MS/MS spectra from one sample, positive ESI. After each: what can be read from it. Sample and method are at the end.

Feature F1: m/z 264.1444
strong (>30%): 83.0494 [C5H7O+] 85.0286 [C4H5O2+] 104.0707 [C4H10NO2+] 111.0442 [C6H7O2+] 128.0708 [C6H10NO2+] 129.0547 [C6H9O3+] 144.0657 [C6H10NO3+] 196.0970 [C10H14NO3+] 214.1077 [C10H16NO4+] 232.1181 [C10H18NO5+]
medium (5-30%): 84.0446 [C4H6NO+] 86.0602 [C4H8NO+] 87.0443 [C4H7O2+] 95.0491 [C6H7O+] 98.0601 [C5H8NO+] 109.0650 [C7H9O+] 110.0601 [C6H8NO+] 126.0553 [C6H8NO2+] 127.0391 [C6H7O3+] 140.0707 [C7H10NO2+] 142.0862 [C7H12NO2+] 146.0814 [C6H12NO3+] 152.0708 [C8H10NO2+] 155.0340 169.0498 [C8H9O4+] 170.0813 [C8H12NO3+] 172.0609 181.1461 182.0811 [C9H12NO3+] 190.0711 [C7H12NO5+] 190.1233 204.1018 218.1181 220.1339 246.1124 246.1506
Assignment: C11H22NO6+; most likely C11H21NO6 as [M+H]+. No structure assigned. Likely class: Organooxygen compounds. Estimated probability 0.96. Observed at 1.1 min.

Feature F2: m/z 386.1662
strong (>30%): 155.0341 [C7H7O4+] 173.0448 [C7H9O5+]
medium (5-30%): 83.0493 [C5H7O+] 85.0286 [C4H5O2+] 87.0443 [C4H7O2+] 97.0284 [C5H5O2+] 99.0443 [C5H7O2+] 111.0442 [C6H7O2+] 113.0235 [C5H5O3+] 127.0392 [C6H7O3+] 129.0550 [C6H9O3+] 131.0341 [C5H7O4+] 145.0499 [C6H9O4+] 159.0292 [C6H7O5+] 159.0654 [C7H11O4+] 191.0551 [C7H11O6+] 305.1033 333.0984 351.1104 369.1219 386.1702 [precursor]
weak (<5%): 75.0443 95.0129 101.0600 113.0598 115.0390 117.0549 [C5H9O3+] 141.0179 [C6H5O4+] 141.0544 143.0709 184.0736 259.0970 287.0920 323.1161 333.0601 351.0712
Assignment: C14H28NO11+; most likely C14H24O11 as [M+NH4]+. No structure assigned. Likely class: Organooxygen compounds. Estimated probability 0.99. Observed at 1.8 min.

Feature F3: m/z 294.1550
strong (>30%): 84.0810 [C5H10N+] 129.1024 262.1288 [C11H20NO6+]
medium (5-30%): 83.0494 [C5H7O+] 85.0287 [C4H5O2+] 111.0443 [C6H7O2+] 120.0810 [C8H10N+] 128.0404 128.0708 [C6H10NO2+] 129.0547 [C6H9O3+] 130.0866 [C6H12NO2+] 134.0603 [C8H8NO+] 134.0815 [C5H12NO3+] 138.0552 [C7H8NO2+] 147.1129 244.1183 [C11H18NO5+] 277.1548
weak (<5%): 84.0446 86.0602 99.0442 101.1075 110.0605 116.0710 124.0759 126.0550 127.0315 139.0388 144.0657 146.0812 [C6H12NO3+] 152.0709 166.0867 [C9H12NO2+] 168.0661 184.0969 212.0916 [C10H14NO4+] 226.1083 277.1194
Assignment: C12H24NO7+; most likely C12H23NO7 as [M+H]+. No structure assigned. Likely class: Organooxygen compounds. Estimated probability 0.94. Observed at 1.0 min.

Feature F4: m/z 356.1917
strong (>30%): 83.0494 [C5H7O+] 85.0287 [C4H5O2+] 87.0443 [C4H7O2+] 97.0284 [C5H5O2+] 99.0442 [C5H7O2+] 111.0442 [C6H7O2+] 115.0392 [C5H7O3+] 117.0551 [C5H9O3+] 127.0390 [C6H7O3+] 129.0545 [C6H9O3+] 140.1071 311.1250 321.1015 339.1163
medium (5-30%): 75.0445 [C3H7O2+] 85.0649 [C5H9O+] 101.0599 [C5H9O2+] 113.0598 [C6H9O2+] 125.0598 [C7H9O2+] 139.0392 [C7H7O3+] 141.0554 [C7H9O3+] 143.0703 [C7H11O3+] 145.0497 [C6H9O4+] 157.0503 [C7H9O4+] 161.0813 [C7H13O4+] 161.0961 [C11H13O+] 165.0543 [C9H9O3+] 169.0499 [C8H9O4+] 175.0604 [C7H11O5+] 289.0914 292.0825 293.1116 320.0776 320.1148 338.0874 338.1618
Assignment: Composition C14H30NO9+; not identified further. Estimated probability 0.91. Observed at 1.2 min.

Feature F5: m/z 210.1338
strong (>30%): 83.0494 [C5H7O+] 85.0286 [C4H5O2+] 87.0442 [C4H7O2+] 99.0442 [C5H7O2+] 143.0705 [C7H11O3+] 161.0810 [C7H13O4+]
medium (5-30%): 75.0444 [C3H7O2+] 85.0650 [C5H9O+] 89.0598 [C4H9O2+] 101.0599 [C5H9O2+] 111.0442 [C6H7O2+] 113.0598 [C6H9O2+] 115.0755 [C6H11O2+] 129.0547 [C6H9O3+] 143.0340 151.0757 192.0647 192.1015
weak (<5%): 97.0647 101.0234 [C4H5O3+] 115.0393 [C5H7O3+] 125.0600 133.0497 136.0755 150.0916 160.0968 161.0442 164.0705 164.1067 164.1441 174.0914 178.0496 178.0864 192.1382 195.0750
Assignment: C8H20NO5+; most likely C8H16O5 as [M+NH4]+. No structure assigned. Likely class: Organooxygen compounds. Estimated probability 0.99. Observed at 1.2 min.

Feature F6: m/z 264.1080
strong (>30%): 144.0658 [C6H10NO3+]
medium (5-30%): 83.0494 [C5H7O+] 85.0287 [C4H5O2+] 104.0707 [C4H10NO2+] 110.0602 [C6H8NO+] 111.0443 [C6H7O2+] 126.0550 [C6H8NO2+] 128.0707 [C6H10NO2+] 129.0548 [C6H9O3+] 190.0714 [C7H12NO5+] 196.0970 214.1072 232.1180 246.1130
weak (<5%): 84.0445 [C4H6NO+] 86.0603 [C4H8NO+] 87.0442 98.0601 99.0441 127.0391 134.0817 137.0235 140.0709 146.0810 [C6H12NO3+] 152.0707 155.0342 169.0499 170.0809 179.0338 181.1466 190.0866 202.1233 204.1027 218.1174 232.0975 246.1519
Assignment: C10H18NO7+; most likely C10H17NO7 as [M+H]+. No structure assigned. Estimated probability 0.85. Observed at 1.3 min.

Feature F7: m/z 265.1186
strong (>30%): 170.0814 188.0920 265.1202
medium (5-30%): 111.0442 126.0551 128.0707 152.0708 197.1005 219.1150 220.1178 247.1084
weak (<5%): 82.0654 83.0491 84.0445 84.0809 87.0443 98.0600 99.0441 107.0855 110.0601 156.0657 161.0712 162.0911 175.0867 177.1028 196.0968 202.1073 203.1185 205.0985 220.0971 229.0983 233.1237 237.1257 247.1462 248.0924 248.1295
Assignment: No annotation. Observed at 1.4 min.

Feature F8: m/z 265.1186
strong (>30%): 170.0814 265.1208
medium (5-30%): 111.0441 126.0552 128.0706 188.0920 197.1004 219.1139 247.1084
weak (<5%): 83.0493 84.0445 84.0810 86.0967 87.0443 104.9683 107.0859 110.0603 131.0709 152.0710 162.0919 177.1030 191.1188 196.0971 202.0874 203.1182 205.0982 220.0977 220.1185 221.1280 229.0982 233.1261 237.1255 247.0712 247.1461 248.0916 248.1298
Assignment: Unknown. Observed at 1.5 min.

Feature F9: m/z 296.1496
strong (>30%): 296.1501 [precursor]
medium (5-30%): 88.0395 [C3H6NO2+] 97.0285 [C5H5O2+] 103.0391 [C4H7O3+] 127.0392 [C6H7O3+] 136.0619 139.0394 [C7H7O3+] 149.0965 [C10H13O+] 183.1011 [C10H15O3+] 187.0600 [C8H11O5+] 229.0705 238.1069 [C12H16NO4+] 250.1455 278.1038 278.1422 279.0977 279.1328
weak (<5%): 83.0493 [C5H7O+] 87.0444 [C4H7O2+] 95.0492 [C6H7O+] 99.0439 [C5H7O2+] 105.0702 [C8H9+] 109.0287 [C6H5O2+] 139.0755 [C8H11O2+] 141.0547 [C7H9O3+] 165.0912 [C10H13O2+] 169.0500 [C8H9O4+] 178.0862 [C10H12NO2+] 191.1066 [C12H15O2+] 211.0971 [C11H15O4+] 236.1286 [C13H18NO3+] 247.0813 250.1070 [C13H16NO4+] 251.1042 264.0855 278.1767
Assignment: Composition C15H22NO5+; not identified further. Estimated probability 1.00. Observed at 1.7 min.

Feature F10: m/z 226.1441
strong (>30%): 89.0599 103.0755 [C5H11O2+] 124.0395 [C6H6NO2+] 127.0391 [C6H7O3+] 226.1431 [precursor]
medium (5-30%): 85.0286 [C4H5O2+] 87.0442 [C4H7O2+] 97.0286 [C5H5O2+] 99.0442 [C5H7O2+] 138.0551 [C7H8NO2+] 141.0548 [C7H9O3+] 145.0497 159.0654 177.0760 194.1174 [C11H16NO2+] 208.1328 [C12H18NO2+]
weak (<5%): 75.0443 81.0337 [C5H5O+] 96.0445 [C5H6NO+] 101.0599 109.0287 [C6H5O2+] 113.0598 [C6H9O2+] 117.0548 [C5H9O3+] 124.0754 129.0550 [C6H9O3+] 131.0704 150.0915 [C9H12NO+] 166.0859 166.1225 [C10H16NO+] 168.0657 180.1012 181.0518 181.0972 191.0926 208.0975 209.0928
Assignment: Formula only (level 4): C12H19NO3, [M+H]+. Observed at 1.0 min.

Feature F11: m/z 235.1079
strong (>30%): 203.0816 [C11H11N2O2+] 217.0977 [C12H13N2O2+] 235.1082 [precursor]
medium (5-30%): 83.0857 [C6H11+] 104.0530 158.0603 [C10H8NO+] 175.0870 [C10H11N2O+] 176.0707 [C10H10NO2+] 189.1035 217.1315
weak (<5%): 83.0494 [C5H7O+] 87.0443 [C4H7O2+] 93.0699 [C7H9+] 95.0491 [C6H7O+] 101.0598 [C5H9O2+] 111.0443 [C6H7O2+] 113.0598 [C6H9O2+] 125.0602 [C7H9O2+] 127.0324 130.0654 [C9H8N+] 132.0444 [C8H6NO+] 133.0316 137.0961 [C9H13O+] 146.0602 [C9H8NO+] 157.0762 [C10H9N2+] 164.0741 185.1005 190.0862 [C11H12NO2+] 191.0821 191.1181 [C11H15N2O+] 193.0608 193.0979 [C10H13N2O2+] 207.1142 217.0618 218.0827 218.1146
Assignment: Composition C12H15N2O3+; not identified further. Estimated probability 1.00. Observed at 2.1 min.

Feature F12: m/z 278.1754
strong (>30%): 158.0815 [C7H12NO3+] 278.1755 [precursor]
weak (<5%): 81.0338 [C5H5O+] 83.0493 [C5H7O+] 84.0446 87.0442 95.0493 97.0649 98.0600 [C5H8NO+] 101.0598 110.0603 [C6H8NO+] 111.0443 [C6H7O2+] 124.0757 125.0600 [C7H9O2+] 126.0551 [C6H8NO2+] 126.0914 [C7H12NO+] 128.0708 [C6H10NO2+] 139.0752 142.0865 [C7H12NO2+] 184.0966 204.0869 207.1020 216.1386 218.1186 [C13H16NO2+] 225.1124 228.1235 232.0957 232.1323 233.1290 234.1481 243.1229 246.1347 260.0889 260.1276 260.1664 261.1258
Assignment: Composition C16H24NO3+; not identified further. Estimated probability 0.98. Observed at 2.0 min.

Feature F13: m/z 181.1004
strong (>30%): 146.0633 [C6H12NOS+] 164.0739 [C6H14NO2S+]
medium (5-30%): 96.9953 120.0477 [C4H10NOS+] 145.0794 [C6H13N2S+] 163.0899 [C6H15N2OS+] 181.1006 [precursor]
weak (<5%): 138.0582 [C4H12NO2S+]
Assignment: Composition C6H17N2O2S+; not identified further. Estimated probability 0.92. Observed at 0.6 min.

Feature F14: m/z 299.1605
strong (>30%): 299.1609 [precursor]
medium (5-30%): 253.1188 [C12H17N2O4+] 255.0977 [C11H15N2O5+] 281.1132 282.0963 284.1370 [C13H20N2O5+•]
weak (<5%): 84.0809 [C5H10N+] 86.0599 [C4H8NO+] 110.0601 [C6H8NO+] 111.0438 [C6H7O2+] 127.0391 [C6H7O3+] 128.0420 135.0800 [C9H11O+] 138.0549 [C7H8NO2+] 147.0804 [C10H11O+] 185.0917 [C8H13N2O3+] 190.0857 [C11H12NO2+] 192.1021 [C11H14NO2+] 194.0806 [C10H12NO3+] 208.0963 [C11H14NO3+] 214.0791 221.0920 [C11H13N2O3+] 224.1153 [C11H16N2O3+•] 225.1232 [C11H17N2O3+] 235.1075 [C12H15N2O3+] 236.0914 [C12H14NO4+] 237.1243 [C12H17N2O3+] 239.1043 254.1021 [C12H16NO5+] 263.1030 264.0867 264.1240 [C14H18NO4+] 267.0971 276.1395 281.1511 282.1362
Assignment: Composition C14H23N2O5+; not identified further. Estimated probability 0.91. Observed at 1.8 min.

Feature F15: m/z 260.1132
strong (>30%): 214.1076 [C10H16NO4+] 260.1132 [precursor]
medium (5-30%): 94.0654 [C6H8N+] 122.0602 [C7H8NO+] 124.0759 [C7H10NO+] 136.0760 [C8H10NO+] 150.0550 [C8H8NO2+] 152.0707 [C8H10NO2+] 154.0864 [C8H12NO2+] 160.0969 [C7H14NO3+] 164.0702 [C9H10NO2+] 182.0816 [C9H12NO3+] 186.0765 [C8H12NO4+] 200.0926 [C9H14NO4+] 210.0769 [C10H12NO4+] 212.0920 [C10H14NO4+] 224.0919 [C11H14NO4+] 242.1010
weak (<5%): 84.0446 [C4H6NO+] 90.0550 [C3H8NO2+] 95.0495 [C6H7O+] 98.0601 [C5H8NO+] 100.0758 [C5H10NO+] 116.0705 [C5H10NO2+] 125.0598 [C7H9O2+] 126.0552 [C6H8NO2+] 128.0707 [C6H10NO2+] 130.0865 [C6H12NO2+] 140.0708 [C7H10NO2+] 144.0658 [C6H10NO3+] 161.0930 168.0657 [C8H10NO3+] 180.0659 [C9H10NO3+] 184.0970 [C9H14NO3+] 196.0967 [C10H14NO3+] 225.1118
Assignment: C11H18NO6+; most likely C11H17NO6 as [M+H]+. No structure assigned. Likely class: Carboxylic acids and derivatives. Estimated probability 0.95. Observed at 1.1 min.

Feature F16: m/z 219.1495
strong (>30%): 160.0759 [C10H10NO+] 219.1494 [precursor]
medium (5-30%): 132.0810 [C9H10N+] 171.0589
weak (<5%): 87.0442 132.0445
Assignment: Composition C13H19N2O+; not identified further. Likely class: Indoles and derivatives. Estimated probability 1.00. Observed at 1.9 min.
Chance of each structure: Cinobufotenine, C[N+](C)(C)CCc1c[nH]c2ccc(O)cc12 as [M]+ (18%) | N-despropyl ropinirole, CCCNCCc1cccc2c1CC(=O)N2 as [M+H]+ (3%) | none of these (79%)

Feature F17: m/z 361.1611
strong (>30%): 361.1612 [precursor]
medium (5-30%): 269.1135 [C12H17N2O5+] 317.1348 [C13H21N2O7+]
weak (<5%): 85.0287 [C4H5O2+] 86.0319 97.0285 [C5H5O2+] 127.0391 [C6H7O3+] 128.0422 145.0500 [C6H9O4+] 146.0526 152.0707 [C8H10NO2+] 163.0598 [C6H11O5+] 163.0871 [C9H11N2O+] 184.0846 [C8H12N2O3+•] 185.0914 [C8H13N2O3+] 198.1002 199.1083 [C9H15N2O3+] 213.0868 [C9H13N2O4+] 223.1082 [C11H15N2O3+] 237.0876 241.1184 [C11H17N2O4+] 244.1057 [C10H16N2O5+•] 245.0892 255.0979 [C11H15N2O5+] 257.1128 [C11H17N2O5+] 258.1217 [C11H18N2O5+•] 268.1054 [C12H16N2O5+•] 293.1129 [C14H17N2O5+] 296.1011 [C13H16N2O6+•] 297.1097 302.1125 302.1476 [C13H22N2O6+•] 315.1193 [C13H19N2O7+] 328.1270 [C14H20N2O7+•] 331.1493 346.1370 [C14H22N2O8+•]
Assignment: C15H25N2O8+; most likely C15H24N2O8 as [M+H]+. No structure assigned. Likely class: Carboxylic acids and derivatives. Estimated probability 0.97. Observed at 0.8 min.
Chance of each structure for C15H24N2O8 [M+H]+: COC1=C(NC(C(=O)O)C(C)O)CC(O)(CO)CC1=NC=C(O)CO (in silico) (6%) | COC1=C(NCC(C)=O)CC(O)(CO)C(O)C1=NC(C(=O)O)C(C)O (4%) | none of these (90%)

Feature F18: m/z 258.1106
strong (>30%): 104.1071 [C5H14NO+]
medium (5-30%): 86.0966 [C5H12N+] 125.0000 [C2H6O4P+] 142.9388 184.0736 [C5H15NO4P+] 258.1124 [precursor]
weak (<5%): 112.0507 217.0683
Assignment: Composition C8H21NO6P+; not identified further. Estimated probability 0.98. Observed at 0.8 min.

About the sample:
Source given for the study: Ocean Environmental Samples
Mass spectrometer: Q Exactive
Method: Q Exactive
Project: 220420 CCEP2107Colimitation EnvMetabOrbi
Tags: Ocean
Accession: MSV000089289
